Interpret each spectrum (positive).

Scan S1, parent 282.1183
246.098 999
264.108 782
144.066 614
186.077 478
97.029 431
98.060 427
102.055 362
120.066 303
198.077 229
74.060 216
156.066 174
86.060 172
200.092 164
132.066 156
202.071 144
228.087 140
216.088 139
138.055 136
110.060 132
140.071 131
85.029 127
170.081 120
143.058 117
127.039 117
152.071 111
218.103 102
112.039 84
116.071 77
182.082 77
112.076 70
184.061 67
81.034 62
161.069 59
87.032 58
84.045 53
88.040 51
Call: Peaks explained: 264.108 C10H18NO7+, 246.098 C10H16NO6+. Ion C10H20NO8+, likely [M+H]+ of C10H19NO8; structure open. Confidence 1.00. tR 69 s.
Candidates for C10H19NO8 [M+H]+, with the chance of each: CC(O)C(NCC1(O)OCC(O)C(O)C1O)C(=O)O: 0.09; CC(O)C(NCC(=O)C(O)C(O)C(O)CO)C(=O)O: 0.06; CC(O)C(NC(C=O)C(O)C(O)C(O)CO)C(=O)O (in silico): 0.06; N-(1-Deoxy-1-fructosyl)threonine, CC(O)C(NCC1(O)OC(CO)C(O)C1O)C(=O)O: 0.04; other: 0.75

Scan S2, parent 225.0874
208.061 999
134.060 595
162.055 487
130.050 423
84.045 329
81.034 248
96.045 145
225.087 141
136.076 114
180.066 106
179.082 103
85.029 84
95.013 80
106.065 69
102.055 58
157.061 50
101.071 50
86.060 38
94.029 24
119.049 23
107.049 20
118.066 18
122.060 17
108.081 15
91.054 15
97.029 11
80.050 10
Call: Ion formula C10H13N2O4+; adduct and structure open. Confidence 1.00. tR 69 s.

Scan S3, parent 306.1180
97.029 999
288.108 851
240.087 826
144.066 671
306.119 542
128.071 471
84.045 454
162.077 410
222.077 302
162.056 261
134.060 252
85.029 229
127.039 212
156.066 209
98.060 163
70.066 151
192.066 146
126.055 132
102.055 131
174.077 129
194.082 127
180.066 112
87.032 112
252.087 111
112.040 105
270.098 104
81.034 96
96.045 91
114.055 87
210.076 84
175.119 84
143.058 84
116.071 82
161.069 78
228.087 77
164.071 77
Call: Ion formula C12H20NO8+; adduct and structure open. Confidence 0.99. tR 70 s.

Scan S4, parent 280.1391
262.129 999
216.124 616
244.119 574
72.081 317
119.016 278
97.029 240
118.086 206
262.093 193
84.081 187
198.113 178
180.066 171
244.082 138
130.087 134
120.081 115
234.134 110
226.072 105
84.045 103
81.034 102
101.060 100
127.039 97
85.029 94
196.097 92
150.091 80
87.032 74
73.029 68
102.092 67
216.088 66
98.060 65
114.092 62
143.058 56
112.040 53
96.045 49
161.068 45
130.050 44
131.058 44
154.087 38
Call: Main product ions: 262.129 C11H20NO6+, 244.119 C11H18NO5+, 216.124 C10H18NO4+, 72.081 C4H10N+. Ion C11H22NO7+, likely [M+H]+ of C11H21NO7; structure open. Likely class: Carboxylic acids and derivatives. Confidence 0.95. tR 73 s.
Candidates for C11H21NO7 [M+H]+, with the chance of each: N-(1-Deoxy-1-fructosyl)valine, CC(C)C(NCC1(O)OC(CO)C(O)C1O)C(=O)O: 0.15; CC(C)C(NCC(=O)C(O)C(O)C(O)CO)C(=O)O: 0.08; N-(1-deoxy-fructopyranos-1-yl)-valine betaine, CC(C)C(NCC1(O)OCC(O)C(O)C1O)C(=O)O: 0.07; other: 0.70

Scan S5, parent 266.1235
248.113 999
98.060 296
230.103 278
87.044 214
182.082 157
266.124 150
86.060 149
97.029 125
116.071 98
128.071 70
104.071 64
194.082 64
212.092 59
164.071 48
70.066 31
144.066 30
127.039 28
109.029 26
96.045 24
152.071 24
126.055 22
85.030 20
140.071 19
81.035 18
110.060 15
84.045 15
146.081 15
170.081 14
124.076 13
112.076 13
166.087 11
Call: Ion formula C10H20NO7+; adduct and structure open. Confidence 1.00. tR 83 s.

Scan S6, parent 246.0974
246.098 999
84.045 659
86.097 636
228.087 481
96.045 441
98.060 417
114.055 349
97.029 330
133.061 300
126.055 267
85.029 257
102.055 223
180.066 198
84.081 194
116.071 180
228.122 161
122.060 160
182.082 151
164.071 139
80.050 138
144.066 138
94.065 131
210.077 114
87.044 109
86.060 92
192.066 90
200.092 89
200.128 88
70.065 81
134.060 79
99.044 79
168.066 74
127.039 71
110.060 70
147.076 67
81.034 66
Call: Ion formula C10H16NO6+; adduct and structure open. Confidence 0.99. tR 86 s.

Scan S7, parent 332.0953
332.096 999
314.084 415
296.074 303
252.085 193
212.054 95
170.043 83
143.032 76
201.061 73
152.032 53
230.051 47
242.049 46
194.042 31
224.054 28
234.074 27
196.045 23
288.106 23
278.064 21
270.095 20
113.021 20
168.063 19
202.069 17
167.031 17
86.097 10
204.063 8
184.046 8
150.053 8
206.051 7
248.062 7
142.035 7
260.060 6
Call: C11H19NO9, [M+Na]+: O=CC(NC(CCC(=O)O)C(=O)O)C(O)C(O)C(O)CO or an isomer (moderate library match). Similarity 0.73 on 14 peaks. tR 87 s.

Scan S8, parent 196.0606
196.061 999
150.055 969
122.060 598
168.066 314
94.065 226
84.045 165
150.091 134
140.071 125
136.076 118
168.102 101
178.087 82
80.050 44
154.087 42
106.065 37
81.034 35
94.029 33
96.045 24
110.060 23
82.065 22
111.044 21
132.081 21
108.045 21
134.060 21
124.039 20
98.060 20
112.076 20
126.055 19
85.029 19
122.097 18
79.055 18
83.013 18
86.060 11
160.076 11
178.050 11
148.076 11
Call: Assigned ions: 168.066 C8H10NO3+, 150.055 C8H8NO2+, 140.071 C7H10NO2+, 122.060 C7H8NO+, 94.065 C6H8N+, 84.045 C4H6NO+. Ion formula C9H10NO4+; adduct and structure open. Confidence 1.00. tR 88 s.

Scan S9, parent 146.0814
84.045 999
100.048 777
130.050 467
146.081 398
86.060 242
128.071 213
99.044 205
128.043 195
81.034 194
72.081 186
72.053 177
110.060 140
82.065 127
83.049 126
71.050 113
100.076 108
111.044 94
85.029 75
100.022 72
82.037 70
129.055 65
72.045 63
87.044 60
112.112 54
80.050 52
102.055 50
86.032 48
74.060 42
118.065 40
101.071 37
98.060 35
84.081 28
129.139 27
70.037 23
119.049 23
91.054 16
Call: Ion formula C6H12NO3+; adduct and structure open. Confidence 0.95. tR 89 s.

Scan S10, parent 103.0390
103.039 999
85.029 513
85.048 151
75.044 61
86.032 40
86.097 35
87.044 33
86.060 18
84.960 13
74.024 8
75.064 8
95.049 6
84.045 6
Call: Ion C4H7O3+, likely [M+H]+ of C4H6O3; structure open. Confidence 0.95. tR 94 s.

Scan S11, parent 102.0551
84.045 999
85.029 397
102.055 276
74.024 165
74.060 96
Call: Main product ions: 85.029 C4H5O2+, 84.045 C4H6NO+, 74.060 C3H8NO+, 74.024 C2H4NO2+. Ion formula C4H8NO2+; adduct and structure open. May be an in-source fragment. Confidence 1.00. tR 96 s.

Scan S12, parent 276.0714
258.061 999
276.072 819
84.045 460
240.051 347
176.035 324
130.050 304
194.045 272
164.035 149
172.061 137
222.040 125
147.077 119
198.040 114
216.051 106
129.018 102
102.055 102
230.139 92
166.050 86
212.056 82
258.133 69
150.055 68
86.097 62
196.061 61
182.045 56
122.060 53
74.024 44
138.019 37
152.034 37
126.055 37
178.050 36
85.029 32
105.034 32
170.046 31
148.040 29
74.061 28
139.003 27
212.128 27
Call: Tentative composition C10H14NO8+. Likely class: Carboxylic acids and derivatives. Confidence 0.78. tR 100 s.

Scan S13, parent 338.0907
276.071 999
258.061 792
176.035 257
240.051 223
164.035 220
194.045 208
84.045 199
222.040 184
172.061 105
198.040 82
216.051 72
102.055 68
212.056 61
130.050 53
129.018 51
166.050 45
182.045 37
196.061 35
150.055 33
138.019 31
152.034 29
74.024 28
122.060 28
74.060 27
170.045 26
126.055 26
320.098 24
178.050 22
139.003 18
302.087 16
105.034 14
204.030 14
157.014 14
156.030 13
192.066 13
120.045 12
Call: Main product ions: 276.071 C10H14NO8+, 258.061 C10H12NO7+, 240.051 C10H10NO6+, 194.045 C9H8NO4+, 176.035 C9H6NO3+, 164.035 C8H6NO3+. Precursor ion composition C12H20NO8S+; no structure assigned. tR 100 s.

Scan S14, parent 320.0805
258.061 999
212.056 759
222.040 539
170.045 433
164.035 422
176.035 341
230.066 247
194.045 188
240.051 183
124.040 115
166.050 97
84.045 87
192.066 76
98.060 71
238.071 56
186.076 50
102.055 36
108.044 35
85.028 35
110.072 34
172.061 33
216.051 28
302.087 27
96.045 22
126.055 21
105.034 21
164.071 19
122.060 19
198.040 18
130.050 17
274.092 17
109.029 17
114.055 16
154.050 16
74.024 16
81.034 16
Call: Formula only (level 4): ion C12H18NO7S+; adduct uncertain. tR 100 s.

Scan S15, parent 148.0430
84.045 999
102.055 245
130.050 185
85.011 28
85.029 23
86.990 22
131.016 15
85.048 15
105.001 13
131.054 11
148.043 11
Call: Ion formula C5H10NO2S+; adduct and structure open. Likely class: Carboxylic acids and derivatives. Confidence 1.00. tR 100 s.

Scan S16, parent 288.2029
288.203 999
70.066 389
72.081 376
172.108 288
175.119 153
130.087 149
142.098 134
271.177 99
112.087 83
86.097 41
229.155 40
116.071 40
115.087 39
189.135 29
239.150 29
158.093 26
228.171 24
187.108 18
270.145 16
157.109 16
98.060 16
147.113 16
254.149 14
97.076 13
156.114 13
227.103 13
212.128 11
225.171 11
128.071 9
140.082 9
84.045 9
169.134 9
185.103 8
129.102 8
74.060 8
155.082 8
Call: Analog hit: Valylarginine | CC(C)C(N)C(=O)NC(CCCN=C(N)N)C(=O)O | [M+H]+ | delta +14.0157 | +CH2. That gives C12H25N5O3 ([M+H]+). Most simply one more CH2 (methylated form or homolog), position undetermined. The scaffold is a hypothesis. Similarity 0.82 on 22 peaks. tR 103 s.

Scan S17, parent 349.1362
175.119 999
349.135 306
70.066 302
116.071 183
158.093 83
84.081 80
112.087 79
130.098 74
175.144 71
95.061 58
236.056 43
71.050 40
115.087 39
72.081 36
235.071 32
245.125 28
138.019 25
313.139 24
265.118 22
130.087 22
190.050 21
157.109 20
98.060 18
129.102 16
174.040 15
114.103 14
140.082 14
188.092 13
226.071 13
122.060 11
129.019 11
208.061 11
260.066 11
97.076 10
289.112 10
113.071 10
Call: Ion C12H21N4O8+, likely [M+H]+ of C12H20N4O8; structure open. Confidence 0.98. tR 104 s.
Candidates for C12H20N4O8 [M+H]+, with the chance of each: N=C(N)NCCCC(NC(=O)C(O)(CC(=O)O)CC(=O)O)C(=O)O: 0.17; NC(N)=NCCCC(N)C(=O)OC(=O)CC(O)(CC(=O)O)C(=O)O: 0.04; N2-(2-Carboxymethyl-2-hydroxysuccinoyl)arginine, COC(=O)C(O)(CC(=O)O)C(=O)NC(CCCNC(=N)N)C(=O)O: 0.03; other: 0.76

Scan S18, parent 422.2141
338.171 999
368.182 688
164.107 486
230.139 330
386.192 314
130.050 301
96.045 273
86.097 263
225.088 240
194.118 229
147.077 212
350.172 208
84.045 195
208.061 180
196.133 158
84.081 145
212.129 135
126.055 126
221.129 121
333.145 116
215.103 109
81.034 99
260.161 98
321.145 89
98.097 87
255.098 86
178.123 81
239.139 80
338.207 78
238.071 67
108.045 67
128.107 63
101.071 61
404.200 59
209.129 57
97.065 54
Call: Ion C17H32N3O9+, likely [M+H]+ of C17H31N3O9; structure open. Likely class: Carboxylic acids and derivatives. Confidence 0.95. tR 107 s.

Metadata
Sample origin: Solanum lycopersicum
Mass spectrometer: Q Exactive
Method: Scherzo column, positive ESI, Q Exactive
Material: Seed
Extract: methanol-water (1:1)
Dataset: Tomato Endophyte Positive Mode
Keywords: Tomato, Endophyte
